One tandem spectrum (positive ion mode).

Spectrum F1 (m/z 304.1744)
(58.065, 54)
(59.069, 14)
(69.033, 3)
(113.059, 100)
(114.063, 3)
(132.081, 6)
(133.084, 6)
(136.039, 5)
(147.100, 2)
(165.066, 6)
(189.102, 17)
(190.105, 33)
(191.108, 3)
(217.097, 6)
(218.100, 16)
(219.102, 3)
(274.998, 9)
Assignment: Ion formula C14H26NO6+; adduct and structure open. Observed at 275 s.
Assigned peaks: 113.059 C6H9O2+

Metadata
MS platform: Q Exactive
Study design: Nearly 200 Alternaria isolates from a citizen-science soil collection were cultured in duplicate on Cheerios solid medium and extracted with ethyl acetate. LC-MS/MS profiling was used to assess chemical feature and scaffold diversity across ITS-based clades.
Sample: run type: medium control; material: fungal culture extract; extract: ethyl acetate; time: 3 weeks; method: C18 reverse phase, positive ESI, Q Exactive
Study: Chemical and Genetic Fungal Diversity
